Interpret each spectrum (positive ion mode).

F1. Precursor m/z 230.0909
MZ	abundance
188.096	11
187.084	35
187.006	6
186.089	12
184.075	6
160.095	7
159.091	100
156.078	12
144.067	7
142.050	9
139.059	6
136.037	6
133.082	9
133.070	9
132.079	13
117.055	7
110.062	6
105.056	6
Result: The ion is C12H12N3O2+. This ion alone may not settle the call. Confidence 0.95. Retention time: 235 s.
Peak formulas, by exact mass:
132.079: C9H10N+ loss of C3H2N2O2
159.091: C10H11N2+ loss of C2HNO2
187.084: C11H11N2O+ loss of HNCO

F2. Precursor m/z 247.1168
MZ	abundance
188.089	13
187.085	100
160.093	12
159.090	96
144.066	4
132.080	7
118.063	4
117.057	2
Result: Level 3: related to the [M+H]+ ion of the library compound, Nc1nc(O)c(Cc2c[nH]c3ccccc23)o1, with +H3N (+17.0265 Da). Ion formula C12H15N4O2+. Reads as ammonia added, most simply the ammonium adduct of the same compound. Treat the relationship as a lead only. Retention time: 235 s.
Peak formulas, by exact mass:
118.063: C8H8N+
132.080: C9H10N+
159.090: C10H11N2+ loss of C2H4N2O2
187.085: C11H11N2O+ loss of CH4N2O

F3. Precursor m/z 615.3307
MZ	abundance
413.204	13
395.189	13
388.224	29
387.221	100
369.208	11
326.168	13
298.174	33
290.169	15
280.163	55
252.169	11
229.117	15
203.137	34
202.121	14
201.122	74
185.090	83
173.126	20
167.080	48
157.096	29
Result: Likely formula C27H46N6O10 ([M+H]+, ion C27H47N6O10+). Confidence 0.98. Retention time: 240 s.
Peak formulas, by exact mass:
157.096: C7H13N2O2+
167.080: C8H11N2O2+
185.090: C8H13N2O3+
201.122: C9H17N2O3+
202.121: C13H16NO+
203.137: C9H19N2O3+
252.169: C13H22N3O2+
280.163: C14H22N3O3+
290.169: C12H24N3O5+
298.174: C14H24N3O4+
326.168: C15H24N3O5+
413.204: C18H29N4O7+

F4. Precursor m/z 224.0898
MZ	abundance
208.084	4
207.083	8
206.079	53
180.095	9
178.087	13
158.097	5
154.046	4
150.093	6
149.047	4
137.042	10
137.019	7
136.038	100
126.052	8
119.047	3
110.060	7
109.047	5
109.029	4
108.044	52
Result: Likely formula C11H13NO4 ([M+H]+, ion C11H14NO4+). Likely class: Benzene and substituted derivatives. Confidence 0.95. Retention time: 242 s.
Possible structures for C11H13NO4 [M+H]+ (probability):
5-(butanoylamino)-2-hydroxybenzoic acid, CCCC(=O)Nc1ccc(O)c(C(=O)O)c1, p=0.48
2-hydroxy-5-(2-methylpropanoylamino)benzoic acid, CC(C)C(=O)Nc1ccc(O)c(C(=O)O)c1, p=0.06
not listed, p=0.46
Peak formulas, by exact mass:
108.044: C6H6NO+
109.029: C6H5O2+
110.060: C6H8NO+
136.038: C7H6NO2+ loss of C4H8O2
178.087: C10H12NO2+ loss of CH2O2
206.079: C11H12NO3+ loss of H2O

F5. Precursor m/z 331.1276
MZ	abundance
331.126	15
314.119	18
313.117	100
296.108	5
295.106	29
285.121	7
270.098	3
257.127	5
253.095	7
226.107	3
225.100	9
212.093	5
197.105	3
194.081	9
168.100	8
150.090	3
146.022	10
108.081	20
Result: The ion is C17H19N2O5+. Confidence 0.99. Retention time: 245 s.
Peak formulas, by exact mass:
108.081: C7H10N+
168.100: C9H14NO2+
194.081: C10H12NO3+
225.100: C14H13N2O+
253.095: C15H13N2O2+ loss of C2H6O3
257.127: C15H17N2O2+ loss of C2H2O3
285.121: C16H17N2O3+ loss of CH2O2
295.106: C17H15N2O3+ loss of 2 H2O
313.117: C17H17N2O4+ loss of H2O
331.126: precursor

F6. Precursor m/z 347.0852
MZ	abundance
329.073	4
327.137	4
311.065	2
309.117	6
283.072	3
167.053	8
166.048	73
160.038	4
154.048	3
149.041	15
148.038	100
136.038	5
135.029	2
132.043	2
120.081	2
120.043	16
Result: Likely formula C16H14N2O7 ([M+H]+, ion C16H15N2O7+). Confidence 0.96. Retention time: 247 s.
Peak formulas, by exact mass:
120.043: C7H6NO+
136.038: C7H6NO2+
148.038: C8H6NO2+
166.048: C8H8NO3+

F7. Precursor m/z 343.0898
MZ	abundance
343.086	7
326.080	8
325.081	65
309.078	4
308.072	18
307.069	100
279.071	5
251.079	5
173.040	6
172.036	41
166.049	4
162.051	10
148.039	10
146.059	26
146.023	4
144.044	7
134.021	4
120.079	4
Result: Likely formula C17H14N2O6 ([M+H]+, ion C17H15N2O6+). Confidence 0.92. Retention time: 249 s.
Peak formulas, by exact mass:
144.044: C9H6NO+
146.059: C9H8NO+
148.039: C8H6NO2+
166.049: C8H8NO3+
251.079: C15H11N2O2+ loss of C2H4O4
307.069: C17H11N2O4+ loss of 2 H2O
325.081: C17H13N2O5+ loss of H2O

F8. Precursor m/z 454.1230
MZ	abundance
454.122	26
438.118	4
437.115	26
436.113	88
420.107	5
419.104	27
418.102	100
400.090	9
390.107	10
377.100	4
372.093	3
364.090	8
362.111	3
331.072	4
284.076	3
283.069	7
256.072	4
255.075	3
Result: C21H15F3N7O2+ fits the precursor and fragments; [M+H]+ of C21H14F3N7O2. Structure not assigned. Retention time: 253 s.
Peak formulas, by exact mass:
390.107: C19H13FN7O2+ loss of C2H2F2
418.102: C21H11F3N7+ loss of 2 H2O
436.113: C21H13F3N7O+ loss of H2O
454.122: precursor

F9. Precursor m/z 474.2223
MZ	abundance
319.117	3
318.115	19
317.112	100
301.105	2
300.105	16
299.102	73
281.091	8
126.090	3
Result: The ion is C24H32N3O7+. Confidence 0.96. Retention time: 253 s.
Peak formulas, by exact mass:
281.091: C16H13N2O3+
299.102: C16H15N2O4+
317.112: C16H17N2O5+

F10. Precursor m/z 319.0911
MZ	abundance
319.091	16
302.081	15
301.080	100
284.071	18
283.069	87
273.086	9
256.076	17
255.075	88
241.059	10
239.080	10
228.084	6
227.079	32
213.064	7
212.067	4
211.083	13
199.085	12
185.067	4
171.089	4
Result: Likely formula C15H14N2O6 ([M+H]+, ion C15H15N2O6+). Confidence 0.97. Retention time: 253 s.
Peak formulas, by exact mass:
171.089: C11H11N2+
199.085: C12H11N2O+
213.064: C12H9N2O2+
227.079: C13H11N2O2+ loss of C2H4O4
239.080: C14H11N2O2+ loss of CH4O4
241.059: C13H9N2O3+ loss of C2H6O3
255.075: C14H11N2O3+ loss of CH2O2 + H2O
273.086: C14H13N2O4+ loss of CH2O2
283.069: C15H11N2O4+ loss of 2 H2O
301.080: C15H13N2O5+ loss of H2O
319.091: precursor

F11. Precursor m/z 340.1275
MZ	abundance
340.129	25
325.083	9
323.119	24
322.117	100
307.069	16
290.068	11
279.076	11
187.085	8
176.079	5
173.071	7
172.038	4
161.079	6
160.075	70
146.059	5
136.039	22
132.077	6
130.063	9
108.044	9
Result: The ion is C18H18N3O4+. Confidence 1.00. Retention time: 255 s.
Peak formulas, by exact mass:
108.044: C6H6NO+
130.063: C9H8N+
136.039: C7H6NO2+
146.059: C9H8NO+
160.075: C10H10NO+
172.038: C10H6NO2+
173.071: C10H9N2O+
187.085: C11H11N2O+
279.076: C16H11N2O3+ loss of C2H7NO
322.117: C18H16N3O3+ loss of H2O
340.129: precursor

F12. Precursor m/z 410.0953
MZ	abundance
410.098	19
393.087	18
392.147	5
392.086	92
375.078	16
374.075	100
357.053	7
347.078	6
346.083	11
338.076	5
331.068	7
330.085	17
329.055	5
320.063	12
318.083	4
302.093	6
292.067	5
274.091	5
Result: Likely formula C20H15N3O7 ([M+H]+, ion C20H16N3O7+). Confidence 0.96. Retention time: 256 s.
Peak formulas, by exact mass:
302.093: C18H12N3O2+
320.063: C17H10N3O4+ loss of C3H6O3
330.085: C19H12N3O3+ loss of CH4O4
331.068: C19H11N2O4+ loss of CH5NO3
338.076: C17H12N3O5+ loss of C3H4O2
346.083: C19H12N3O4+ loss of CH2O2 + H2O
374.075: C20H12N3O5+ loss of 2 H2O
392.086: C20H14N3O6+ loss of H2O
410.098: precursor

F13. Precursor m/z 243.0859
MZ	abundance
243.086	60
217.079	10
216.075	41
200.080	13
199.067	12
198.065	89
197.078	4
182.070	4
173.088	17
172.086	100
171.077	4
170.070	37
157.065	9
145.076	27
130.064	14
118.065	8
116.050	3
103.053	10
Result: [M+H]+, C12H10N4O2, Cc1cc2nc3[nH]c(=O)[nH]c(=O)c3nc2cc1C, lumichrome [level 2]. (Organoheterocyclic compounds > Pteridines and derivatives). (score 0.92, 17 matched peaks). Retention time: 260 s.
Peak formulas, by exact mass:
103.053: C8H7+
118.065: C8H8N+
130.064: C9H8N+
145.076: C9H9N2+ loss of C3H2N2O2
170.070: C10H8N3+ loss of C2H3NO2
172.086: C10H10N3+ loss of C2HNO2
182.070: C11H8N3+ loss of CH3NO2
198.065: C11H8N3O+ loss of CH3NO
200.080: C11H10N3O+ loss of HNCO
216.075: C11H10N3O2+ loss of HCN
243.086: precursor

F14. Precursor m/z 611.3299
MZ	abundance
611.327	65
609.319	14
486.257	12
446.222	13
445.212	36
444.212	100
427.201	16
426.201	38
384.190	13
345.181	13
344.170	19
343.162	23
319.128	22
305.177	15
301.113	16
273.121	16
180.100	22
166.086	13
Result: Not annotated. Retention time: 287 s.

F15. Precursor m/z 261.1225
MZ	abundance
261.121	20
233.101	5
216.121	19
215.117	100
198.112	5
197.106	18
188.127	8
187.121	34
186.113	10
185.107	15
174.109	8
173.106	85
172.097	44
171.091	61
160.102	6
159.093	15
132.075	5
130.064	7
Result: Likely formula C14H16N2O3 ([M+H]+, ion C14H17N2O3+). Likely class: Benzimidazoles. Confidence 0.97. Retention time: 289 s.
Possible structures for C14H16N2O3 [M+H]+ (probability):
Cc1cc2nc(C3CCC(C(=O)O)O3)[nH]c2cc1C, p=0.13
Cc1cc(C)c2nc(C3CCC(C(=O)O)O3)[nH]c2c1, p=0.04
not listed, p=0.83
Peak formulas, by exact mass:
130.064: C9H8N+
171.091: C11H11N2+ loss of C3H6O3
172.097: C8H14NO3+ loss of C6H3N
173.106: C11H13N2+ loss of C3H4O3
185.107: C12H13N2+ loss of C2H4O3
187.121: C12H15N2+ loss of C2H2O3
197.106: C13H13N2+ loss of CH2O2 + H2O
215.117: C13H15N2O+ loss of CH2O2
261.121: precursor

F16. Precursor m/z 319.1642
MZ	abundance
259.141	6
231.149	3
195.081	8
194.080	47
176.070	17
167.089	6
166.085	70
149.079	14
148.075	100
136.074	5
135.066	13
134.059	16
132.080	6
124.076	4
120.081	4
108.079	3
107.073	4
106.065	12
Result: Likely formula C17H22N2O4 ([M+H]+, ion C17H23N2O4+). Confidence 0.88. Retention time: 291 s.
Peak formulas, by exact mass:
106.065: C7H8N+
124.076: C7H10NO+
132.080: C9H10N+
134.059: C8H8NO+
136.074: C8H10NO+
148.075: C9H10NO+
166.085: C9H12NO2+
176.070: C10H10NO2+
194.080: C10H12NO3+
259.141: C15H19N2O2+ loss of C2H4O2

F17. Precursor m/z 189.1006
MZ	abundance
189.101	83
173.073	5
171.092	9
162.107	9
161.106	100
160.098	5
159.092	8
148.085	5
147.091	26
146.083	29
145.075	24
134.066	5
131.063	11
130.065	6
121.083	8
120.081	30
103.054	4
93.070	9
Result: Likely formula C11H12N2O ([M+H]+, ion C11H13N2O+). Confidence 0.83. Retention time: 291 s.
Possible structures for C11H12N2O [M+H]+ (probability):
Antipyrine, Cc1cc(=O)n(-c2ccccc2)n1C, p=0.20
not listed, p=0.80
Peak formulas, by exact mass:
93.070: C7H9+ loss of C4H4N2O
103.054: C8H7+ loss of C3H6N2O
120.081: C8H10N+ loss of C3H3NO
130.065: C9H8N+ loss of C2H5NO
145.075: C9H9N2+ loss of C2H4O
147.091: C9H11N2+ loss of C2H2O
159.092: C10H11N2+ loss of CH2O
161.106: C10H13N2+ loss of CO
171.092: C11H11N2+ loss of H2O
189.101: precursor

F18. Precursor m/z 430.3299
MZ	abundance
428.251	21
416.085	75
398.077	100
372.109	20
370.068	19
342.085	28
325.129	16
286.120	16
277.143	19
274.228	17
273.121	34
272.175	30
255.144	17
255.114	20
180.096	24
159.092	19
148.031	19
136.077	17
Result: Unassigned. Retention time: 297 s.

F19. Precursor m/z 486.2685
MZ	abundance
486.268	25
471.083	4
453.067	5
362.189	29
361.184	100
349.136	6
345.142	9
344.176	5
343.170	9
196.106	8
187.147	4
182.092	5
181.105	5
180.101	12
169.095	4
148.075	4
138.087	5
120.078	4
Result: No annotation. Retention time: 300 s.

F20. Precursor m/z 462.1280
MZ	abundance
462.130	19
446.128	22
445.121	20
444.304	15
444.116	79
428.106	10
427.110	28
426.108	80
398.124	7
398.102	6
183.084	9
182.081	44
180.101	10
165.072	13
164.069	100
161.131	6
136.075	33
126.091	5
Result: Best formula C17H16FN9O6 as [M+H]+; not identified further. Retention time: 309 s.
Peak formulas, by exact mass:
126.091: C7H12NO+
426.108: C17H13FN9O4+ loss of 2 H2O
428.106: C16H14N9O6+ loss of CH3F
444.116: C17H15FN9O5+ loss of H2O
462.130: precursor

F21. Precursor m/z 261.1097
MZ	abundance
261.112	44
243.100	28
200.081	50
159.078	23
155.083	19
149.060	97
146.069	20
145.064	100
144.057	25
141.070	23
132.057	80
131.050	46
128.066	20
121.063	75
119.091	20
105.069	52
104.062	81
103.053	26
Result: The ion is C15H17O4+. Confidence 1.00. Retention time: 325 s.
Peak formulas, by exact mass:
103.053: C8H7+
105.069: C8H9+
121.063: C8H9O+
141.070: C11H9+
145.064: C10H9O+
149.060: C9H9O2+
159.078: C11H11O+
243.100: C15H15O3+ loss of H2O
261.112: precursor

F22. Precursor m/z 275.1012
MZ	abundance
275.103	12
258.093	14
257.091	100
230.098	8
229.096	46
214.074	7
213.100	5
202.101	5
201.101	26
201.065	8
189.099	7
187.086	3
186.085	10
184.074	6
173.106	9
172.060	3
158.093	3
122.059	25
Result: Likely formula C14H14N2O4 ([M+H]+, ion C14H15N2O4+). Likely class: Pyridines and derivatives. Confidence 0.95. Retention time: 325 s.
Peak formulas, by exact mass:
122.059: C7H8NO+
173.106: C11H13N2+
184.074: C12H10NO+ loss of C2H5NO3
201.065: C11H9N2O2+ loss of C3H6O2
201.101: C12H13N2O+ loss of C2H2O3
213.100: C13H13N2O+ loss of CH2O3
229.096: C13H13N2O2+ loss of CH2O2
257.091: C14H13N2O3+ loss of H2O
275.103: precursor

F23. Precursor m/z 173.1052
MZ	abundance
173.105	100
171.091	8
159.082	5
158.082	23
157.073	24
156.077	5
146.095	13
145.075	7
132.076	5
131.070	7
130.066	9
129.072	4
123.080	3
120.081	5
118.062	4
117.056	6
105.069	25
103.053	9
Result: The ion is C11H13N2+. Likely class: Diazanaphthalenes. Confidence 0.99. Retention time: 340 s.
Peak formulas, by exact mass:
103.053: C8H7+ loss of C3H6N2
105.069: C8H9+ loss of C3H4N2
120.081: C8H10N+ loss of C3H3N
130.066: C9H8N+ loss of C2H5N
145.075: C9H9N2+ loss of C2H4
146.095: C10H12N+ loss of HCN
173.105: precursor

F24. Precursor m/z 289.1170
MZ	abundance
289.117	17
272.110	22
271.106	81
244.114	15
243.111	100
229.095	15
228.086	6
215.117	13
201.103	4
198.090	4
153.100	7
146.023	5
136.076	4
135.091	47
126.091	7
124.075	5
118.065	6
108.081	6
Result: Likely formula C15H16N2O4 ([M+H]+, ion C15H17N2O4+). Likely class: Organooxygen compounds. Confidence 0.97. Retention time: 344 s.
Peak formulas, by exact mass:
108.081: C7H10N+
118.065: C8H8N+
124.075: C7H10NO+
126.091: C7H12NO+
135.091: C8H11N2+
153.100: C8H13N2O+
198.090: C13H12NO+ loss of C2H5NO3
201.103: C12H13N2O+ loss of C3H4O3
215.117: C13H15N2O+ loss of C2H2O3
229.095: C13H13N2O2+ loss of C2H4O2
243.111: C14H15N2O2+ loss of CH2O2
271.106: C15H15N2O3+ loss of H2O
289.117: precursor

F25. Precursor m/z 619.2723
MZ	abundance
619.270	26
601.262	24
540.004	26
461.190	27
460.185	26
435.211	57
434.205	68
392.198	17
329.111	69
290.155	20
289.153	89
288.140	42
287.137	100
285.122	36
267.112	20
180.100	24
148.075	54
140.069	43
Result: Likely formula C33H38N4O8 ([M+H]+, ion C33H39N4O8+). Likely class: Tetrapyrroles and derivatives. Confidence 0.97. Retention time: 350 s.
Possible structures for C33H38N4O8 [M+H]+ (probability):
C=CC1=C(C)C(Cc2[nH]c(C3c4[nH]c(CC5NC(=O)C(C)=C5CCO)c(C)c4C(=O)C3C(=O)O)c(CCC(=O)O)c2C)NC1=O (in silico), p=0.15
not listed, p=0.85
Peak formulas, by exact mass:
140.069: C7H10NO2+
148.075: C9H10NO+
180.100: C10H14NO2+
267.112: C16H15N2O2+
285.122: C16H17N2O3+
287.137: C16H19N2O3+
289.153: C16H21N2O3+
329.111: C17H17N2O5+
434.205: C25H28N3O4+
601.262: C33H37N4O7+ loss of H2O
619.270: precursor

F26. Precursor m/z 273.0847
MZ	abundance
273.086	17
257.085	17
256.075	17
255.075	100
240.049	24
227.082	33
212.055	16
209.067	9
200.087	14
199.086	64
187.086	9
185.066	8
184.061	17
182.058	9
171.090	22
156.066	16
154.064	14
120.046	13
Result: Likely formula C14H12N2O4 ([M+H]+, ion C14H13N2O4+). Confidence 0.87. Retention time: 350 s.
Peak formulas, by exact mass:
154.064: C11H8N+
171.090: C11H11N2+
182.058: C12H8NO+ loss of C2H5NO3
184.061: C8H10NO4+ loss of C6H3N
187.086: C11H11N2O+ loss of C3H2O3
199.086: C12H11N2O+ loss of C2H2O3
227.082: C13H11N2O2+ loss of CH2O2
255.075: C14H11N2O3+ loss of H2O
273.086: precursor

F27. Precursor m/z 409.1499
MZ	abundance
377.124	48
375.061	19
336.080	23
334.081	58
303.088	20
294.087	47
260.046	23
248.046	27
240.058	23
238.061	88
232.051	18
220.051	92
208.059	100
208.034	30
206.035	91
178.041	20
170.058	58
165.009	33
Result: Formula C20H25ClN2O5, ion [M+H]+. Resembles amlodipine (CCOC(=O)C1=C(COCCN)NC(C)=C(C(=O)OC)C1c1ccccc1Cl) but not peak for peak; possibly an isomer. The spectrum does not separate it from CCOC(=O)C1=C(COCCN)N=C(C)C(C(=O)OC)C1c1ccccc1Cl. Belongs to Organoheterocyclic compounds / Pyridines and derivatives. Retention time: 360 s.
Peak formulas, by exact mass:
165.009: C9H6ClO+
178.041: C10H9ClN+
206.035: C11H9ClNO+
208.034: C7H11ClNO4+
208.059: C10H10NO4+
220.051: C12H11ClNO+
232.051: C13H11ClNO+
238.061: C12H13ClNO2+
248.046: C13H11ClNO2+
260.046: C14H11ClNO2+
294.087: C15H17ClNO3+
303.088: C16H16ClN2O2+
334.081: C17H17ClNO4+ loss of C3H9NO
377.124: C19H22ClN2O4+ loss of CH4O

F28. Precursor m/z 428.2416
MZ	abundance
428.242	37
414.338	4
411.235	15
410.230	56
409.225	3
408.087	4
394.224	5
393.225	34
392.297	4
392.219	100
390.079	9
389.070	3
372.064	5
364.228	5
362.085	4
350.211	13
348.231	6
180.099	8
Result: The ion is C25H34NO5+. Confidence 0.99. Retention time: 361 s.
Possible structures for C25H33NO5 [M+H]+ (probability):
Cytochalasin Z11, C=C1C(C)C2C(Cc3ccccc3)NC(=O)C2(O)C(C=CCC(C)C(=O)C(C)O)C1O, p=0.18
Cytochalasin Z15E, CC(=O)C(O)C(C)CC=CC1C2OC2(C)C(C)C2C(Cc3ccccc3)NC(=O)C12O, p=0.03
not listed, p=0.79
Peak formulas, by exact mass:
348.231: C24H30NO+ loss of CH4O4
350.211: C23H28NO2+ loss of C2H6O3
364.228: C24H30NO2+ loss of CH2O2 + H2O
392.219: C25H30NO3+ loss of 2 H2O
410.230: C25H32NO4+ loss of H2O

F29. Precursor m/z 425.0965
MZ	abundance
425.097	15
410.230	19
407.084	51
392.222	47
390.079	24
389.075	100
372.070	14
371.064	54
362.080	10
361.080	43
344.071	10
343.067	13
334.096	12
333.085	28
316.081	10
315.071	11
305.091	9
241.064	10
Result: Likely formula C21H16N2O8 ([M+H]+, ion C21H17N2O8+). Likely class: Benzene and substituted derivatives. Confidence 0.90. Retention time: 364 s.
Peak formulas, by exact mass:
305.091: C18H13N2O3+
316.081: C16H14NO6+
333.085: C19H13N2O4+ loss of C2H4O4
344.071: C17H14NO7+ loss of C4H3NO
361.080: C20H13N2O5+ loss of CH2O2 + H2O
371.064: C21H11N2O5+ loss of 3 H2O
389.075: C21H13N2O6+ loss of 2 H2O
407.084: C21H15N2O7+ loss of H2O
425.097: precursor

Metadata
Species: Homo sapiens
Mass spectrometer: maXis
Study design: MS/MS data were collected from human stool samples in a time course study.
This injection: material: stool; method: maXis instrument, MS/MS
Study: Human Stool Study from Human Stool
Tags: Human, Time Course, Stool
MassIVE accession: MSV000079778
